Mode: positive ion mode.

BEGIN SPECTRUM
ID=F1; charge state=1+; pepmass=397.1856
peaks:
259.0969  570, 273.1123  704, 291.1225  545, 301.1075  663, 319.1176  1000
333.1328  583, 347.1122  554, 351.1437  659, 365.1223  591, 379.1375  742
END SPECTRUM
Ion C20H29O8+, likely [M+H]+ of C20H28O8; structure open. Retention time: 13.8 min.
Assigned peaks: 291.1225 C16H19O5+ loss of C4H10O3 | 301.1075 C17H17O5+ loss of C3H12O3 | 319.1176 C17H19O6+ loss of C3H10O2 | 333.1328 C18H21O6+ loss of C2H8O2 | 351.1437 C18H23O7+ loss of C2H6O

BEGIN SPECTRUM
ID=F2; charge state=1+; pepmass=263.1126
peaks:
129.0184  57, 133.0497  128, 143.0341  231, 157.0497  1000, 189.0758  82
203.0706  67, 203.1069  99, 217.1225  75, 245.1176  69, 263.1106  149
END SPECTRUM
Ion C11H19O7+, likely [M+H]+ of C11H18O7; structure open. Retention time: 13.9 min.
Assigned peaks: 129.0184 C5H5O4+ loss of C6H14O3 | 133.0497 C5H9O4+ loss of C6H10O3 | 143.0341 C6H7O4+ loss of C5H12O3 | 157.0497 C7H9O4+ loss of C4H10O3 | 189.0758 C8H13O5+ loss of C3H6O2 | 263.1106 C11H19O7+ (precursor)

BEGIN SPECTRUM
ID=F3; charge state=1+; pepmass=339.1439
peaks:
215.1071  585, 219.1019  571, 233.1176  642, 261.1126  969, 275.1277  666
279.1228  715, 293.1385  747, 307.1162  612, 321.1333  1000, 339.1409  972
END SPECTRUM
No confident match or formula. Retention time: 13.9 min.

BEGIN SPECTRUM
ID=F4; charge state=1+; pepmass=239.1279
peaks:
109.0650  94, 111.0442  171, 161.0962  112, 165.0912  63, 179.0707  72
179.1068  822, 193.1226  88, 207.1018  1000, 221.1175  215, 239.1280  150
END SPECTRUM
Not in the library, but it fragments like Methyl jasmonate (CCC=CCC1C(=O)CCC1CC(=O)OC) offset by +13.9793 = +O -H2. That gives C13H18O4 ([M+H]+). The link is tentative. Retention time: 13.9 min.
Assigned peaks: 109.0650 C7H9O+ loss of C6H10O3 | 111.0442 C6H7O2+ loss of C7H12O2 | 161.0962 C11H13O+ loss of C2H6O3 | 165.0912 C10H13O2+ loss of C3H6O2 | 179.0707 C10H11O3+ loss of C3H8O | 179.1068 C11H15O2+ loss of C2H4O2 | 193.1226 C12H17O2+ loss of CH2O2 | 207.1018 C12H15O3+ loss of CH4O | 221.1175 C13H17O3+ loss of H2O | 239.1280 C13H19O4+ (precursor)

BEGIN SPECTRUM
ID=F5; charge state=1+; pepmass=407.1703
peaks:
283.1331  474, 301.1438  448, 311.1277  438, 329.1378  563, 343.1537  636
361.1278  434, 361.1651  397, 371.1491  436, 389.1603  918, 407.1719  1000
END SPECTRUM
Ion C21H27O8+, likely [M+H]+ of C21H26O8; structure open. Retention time: 13.9 min.
Assigned peaks: 283.1331 C18H19O3+ loss of C3H8O5 | 301.1438 C18H21O4+ loss of C3H6O4 | 311.1277 C19H19O4+ loss of C2H8O4 | 329.1378 C19H21O5+ loss of C2H6O3 | 343.1537 C20H23O5+ loss of CH2O2 + H2O | 361.1278 C19H21O7+ loss of C2H6O | 361.1651 C20H25O6+ loss of CH2O2 | 371.1491 C21H23O6+ loss of 2 H2O | 389.1603 C21H25O7+ loss of H2O | 407.1719 C21H27O8+ (precursor)

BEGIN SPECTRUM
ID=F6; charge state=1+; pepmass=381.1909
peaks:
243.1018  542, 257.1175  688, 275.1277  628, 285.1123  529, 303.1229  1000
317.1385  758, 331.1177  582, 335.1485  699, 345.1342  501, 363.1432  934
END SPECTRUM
Ion C20H29O7+, likely [M+H]+ of C20H28O7; structure open. Retention time: 13.9 min.
Assigned peaks: 275.1277 C16H19O4+ loss of C4H10O3 | 285.1123 C17H17O4+ loss of C3H12O3 | 303.1229 C17H19O5+ loss of C3H10O2 | 317.1385 C18H21O5+ loss of C2H8O2 | 335.1485 C18H23O6+ loss of C2H6O

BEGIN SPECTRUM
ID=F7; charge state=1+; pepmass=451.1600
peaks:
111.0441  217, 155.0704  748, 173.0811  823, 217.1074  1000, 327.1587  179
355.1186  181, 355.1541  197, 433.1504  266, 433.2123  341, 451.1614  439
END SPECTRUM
Ion C22H27O10+, likely [M+H]+ of C22H26O10; structure open. Retention time: 13.9 min.
Assigned peaks: 111.0441 C6H7O2+ | 155.0704 C8H11O3+ | 173.0811 C8H13O4+ | 217.1074 C10H17O5+ | 327.1587 C20H23O4+ loss of C2H4O6 | 355.1186 C20H19O6+ loss of C2H8O4 | 355.1541 C21H23O5+ loss of CH4O5 | 433.1504 C22H25O9+ loss of H2O | 451.1614 C22H27O10+ (precursor)

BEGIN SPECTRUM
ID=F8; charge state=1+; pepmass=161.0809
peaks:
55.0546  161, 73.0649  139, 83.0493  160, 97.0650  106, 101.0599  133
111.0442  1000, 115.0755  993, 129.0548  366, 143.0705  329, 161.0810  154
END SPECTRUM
The ion is C7H13O4+. May be an in-source fragment. Retention time: 13.9 min.
Assigned peaks: 55.0546 C4H7+ loss of C3H6O4 | 73.0649 C4H9O+ loss of C3H4O3 | 83.0493 C5H7O+ loss of C2H6O3 | 97.0650 C6H9O+ loss of CH2O2 + H2O | 101.0599 C5H9O2+ loss of C2H4O2 | 111.0442 C6H7O2+ loss of CH6O2 | 115.0755 C6H11O2+ loss of CH2O2 | 129.0548 C6H9O3+ loss of CH4O | 143.0705 C7H11O3+ loss of H2O | 161.0810 C7H13O4+ (precursor)

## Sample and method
Listed for the study as a whole: Synechococcus, environmental samples
Mass spectrometer: Q Exactive HF
Preparation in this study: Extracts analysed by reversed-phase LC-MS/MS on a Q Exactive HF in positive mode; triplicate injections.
Method: positive mode LC-MS/MS, Q Exactive HF
Study: DOM Interlab-LCMS 2021 - Lab24
Tags: InterLab Study, DOM
MassIVE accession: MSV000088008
